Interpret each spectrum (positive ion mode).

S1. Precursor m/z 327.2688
81.070 8 C6H9+
93.070 7 C7H9+
95.086 8 C7H11+
105.070 9 C8H9+
107.086 12 C8H11+
109.101 6 C8H13+
119.086 9 C9H11+
121.101 8
133.101 8 C10H13+
135.117 6 C10H15+
145.101 6 C11H13+
147.117 28 C11H15+
149.132 18 C11H17+
159.117 8 C12H15+
161.133 53 C12H17+
163.148 9 C12H19+
173.132 3 C13H17+
175.148 9 C13H19+
185.133 4 C14H17+
187.148 5 C14H19+
189.164 4 C14H21+
199.148 10 C15H19+
201.164 23 C15H21+
213.164 6 C16H21+
215.180 21 C16H23+
227.180 7 C17H23+
309.258 47 C23H33+ (H2O lost)
327.268 100 precursor
Which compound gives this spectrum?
Composition C23H35O+; not identified further. It comes off at 5.2 min.
Ranked candidates for C23H34O [M+H]+: C=C1C=CCC23CCC4C(CCC5CC(O)CCC54C)C2CCC13 7%; C#CC(C)C1CCC2C3CC=C4CC(O)CCC4(C)C3CCC12C 6%; CC1CC(O)CC2CCC3=C4CCC5CCCCC5C4=CCC3C12 3%; not listed 84%

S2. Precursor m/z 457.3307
64.944 3
69.070 4 C5H9+
81.070 11 C6H9+
83.086 5 C6H11+
85.028 6
93.070 8 C7H9+
95.086 11 C7H11+
107.086 13 C8H11+
109.101 10 C8H13+
111.081 6 C7H11O+
119.086 11 C9H11+
121.101 12
133.101 12 C10H13+
147.117 10 C11H15+
149.133 6 C11H17+
157.101 6
159.117 7 C12H15+
161.133 12 C12H17+
173.132 7 C13H17+
175.148 7 C13H19+
187.148 6 C14H19+
189.163 6 C14H21+
191.143 7 C13H19O+
215.181 6
421.312 4
439.322 12 C29H43O3+ (H2O lost)
457.331 100 precursor
What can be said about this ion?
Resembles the [M+H]+ spectrum of a known compound (CC(=CCCC(C)C1CCC2(C)C3=CCC4C(C)(C)C(=O)CCC4(C)C3CCC12C)C(=O)O, m/z 455.3520); the precursor differs by +O -CH2. So [M+H]+ of C29H44O4. Treat the relationship as a lead only. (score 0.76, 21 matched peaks). It comes off at 5.2 min.

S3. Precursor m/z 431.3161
81.070 21 C6H9+
93.070 12 C7H9+
95.086 26 C7H11+
97.101 18 C7H13+
107.086 17 C8H11+
109.101 31 C8H13+
119.086 14 C9H11+
121.101 12
133.101 16 C10H13+
135.117 11 C10H15+
145.101 22 C11H13+
147.117 22 C11H15+
149.133 11 C11H17+
157.101 16 C12H13+
159.117 19 C12H15+
161.096 15 C11H13O+
161.132 12 C12H17+
171.117 11 C13H15+
173.133 12 C13H17+
235.169 47 C15H23O2+
251.179 13
269.190 16 C19H25O+
287.201 41 C19H27O2+
377.283 26
385.309 17 C26H41O2+ (CH2O2 lost)
395.295 61 C27H39O2+ (2 H2O lost)
413.305 100 C27H41O3+ (H2O lost)
431.316 34 precursor
Annotation?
Composition C27H43O4+; not identified further. It comes off at 5.3 min.

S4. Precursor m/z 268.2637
55.055 3 C4H7+
57.070 2 C4H9+
63.930 1
67.055 4 C5H7+
69.070 5 C5H9+
81.070 8 C6H9+
83.086 4 C6H11+
91.102 1
95.086 11 C7H11+
96.089 1
97.101 3 C7H13+
107.085 1 C8H11+
109.101 4 C8H13+
121.101 2
123.117 2 C9H15+
214.021 1
215.120 2
221.815 1
236.164 2
250.227 3
250.253 17 C17H32N+ (H2O lost)
268.264 100 precursor
What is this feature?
Composition C17H34NO+; not identified further. It comes off at 5.3 min.

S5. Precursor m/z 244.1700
70.065 5 C4H8N+
72.081 3
86.060 5 C4H8NO+
98.060 99 C5H8NO+
117.070 3
126.091 4 C7H12NO+
131.086 10 C10H11+
138.091 24 C8H12NO+
159.117 16 C12H15+ (C4H7NO lost)
244.170 100 precursor
What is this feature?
Best ion formula, uncertain: C16H22NO+. It comes off at 5.3 min.

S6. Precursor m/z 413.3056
81.070 12
85.029 7
93.070 11 C7H9+
95.085 15 C7H11+
97.101 8
107.086 16 C8H11+
109.101 21 C8H13+
119.086 8 C9H11+
121.101 8
133.101 13 C10H13+
143.086 8 C11H11+
145.101 17 C11H13+
147.117 12 C11H15+
157.101 12 C12H13+
159.117 16 C12H15+
161.132 8 C12H17+
171.117 8 C13H15+
183.117 7 C14H15+
197.133 8 C15H17+
199.148 8 C15H19+
235.170 10 C15H23O2+
239.179 7 C18H23+
269.191 16
272.231 17
287.200 25 C19H27O2+
377.284 12 C27H37O+ (2 H2O lost)
395.295 62 C27H39O2+ (H2O lost)
413.306 100 precursor
Best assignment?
Level 3: related to the [M+H-2H2O]+ ion of trihydroxycholestanoic acid, CC(CCCC(C)C1CCC2C3C(O)CC4CC(O)CCC4(C)C3CC(O)C12C)C(=O)O, with -H2 (-2.0157 Da). That gives C27H41O3+. The link is tentative. Co-elutes with S3, which gives this ion as a fragment: possibly formed in the source. It comes off at 5.3 min.

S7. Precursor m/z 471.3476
81.070 58 C6H9+
93.070 44 C7H9+
95.086 78 C7H11+
105.071 39 C8H9+
107.086 84 C8H11+
109.101 71 C8H13+
119.085 62 C9H11+
121.101 100
131.086 43 C10H11+
133.101 56 C10H13+
135.117 38 C10H15+
145.101 41 C11H13+
147.117 40 C11H15+
149.132 35 C11H17+
159.116 66 C12H15+
161.133 34 C12H17+
163.148 60 C12H19+
165.089 36
171.118 42 C13H15+
173.132 39 C13H17+
175.148 48 C13H19+
185.132 35 C14H17+
187.148 36 C14H19+
189.163 63 C14H21+
191.179 90 C14H23+
199.149 62 C15H19+
201.164 46 C15H21+
453.300 84
Annotation?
C30H47O4+; most likely C30H46O4 as [M+H]+. No structure assigned. It comes off at 5.2 min.
Ranked candidates for C30H46O4 [M+H]+: CC1(C)CC2=C3CCC4C5(C)CCC(O)C(C)(C)C5CCC4(C)C3(C)CC(O)C23CC1OC3=O 6%; CC1(C)CC2C(=O)OC3C(O)C2C(C1)C1=CCC2C4(C)CCC(O)C(C)(C)C4CCC2(C)C13C 5%; CC1(CO)CC2C3=CCC4C5(C)CCC(O)C(C)(C)C5CCC4(C)C3(C)CCC23CC1OC3=O 5%; CC1(C)CCC23C(=O)OC(C2O)C2(C)C(=CCC4C5(C)CCC(O)C(C)(C)C5CCC42C)C3C1 5%; CC12CC3C4=CCC5C6(C)CCC(O)C(C)(C)C6CCC5(C)C4(C)CCC3(C)C(O)C1OC2=O 4%; not listed 75%

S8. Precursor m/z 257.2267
67.055 6 C5H7+
69.070 3 C5H9+
81.070 10 C6H9+
83.086 9 C6H11+
93.070 4 C7H9+
95.086 18 C7H11+
107.086 6 C8H11+
109.101 12 C8H13+
119.086 5 C9H11+
121.101 12
123.117 4 C9H15+
129.070 3 C10H9+
131.086 11 C10H11+
133.101 7 C10H13+
135.117 11 C10H15+
145.101 7 C11H13+
147.117 24 C11H15+
149.132 11 C11H17+
157.101 5 C12H13+
159.117 4 C12H15+ (C7H14 lost)
161.133 21 C12H17+ (C7H12 lost)
169.101 3
171.117 6 C13H15+ (C6H14 lost)
175.148 14 C13H19+ (C6H10 lost)
189.165 5 C14H21+ (C5H8 lost)
201.164 4 C15H21+ (C4H8 lost)
239.180 4
257.227 100 precursor
Identity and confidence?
Composition C19H29+; not identified further. It comes off at 5.3 min.
Ranked candidates: Androstane-3,17-diol, CC12CCC3C(CCC4CC(O)CCC43C)C1CCC2O as [M+H-2H2O]+ 12%; CC12CCCC1C1CC=C3CC(O)CCC3(C)C1CC2 as [M+H-H2O]+ 9%; CC12CCCC=C1CCC1C2CCC2(C)C(O)CCC12 as [M+H-H2O]+ 9%; not listed 70%

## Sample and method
Source given for the study: environmental samples
Instrument: Q Exactive
Method: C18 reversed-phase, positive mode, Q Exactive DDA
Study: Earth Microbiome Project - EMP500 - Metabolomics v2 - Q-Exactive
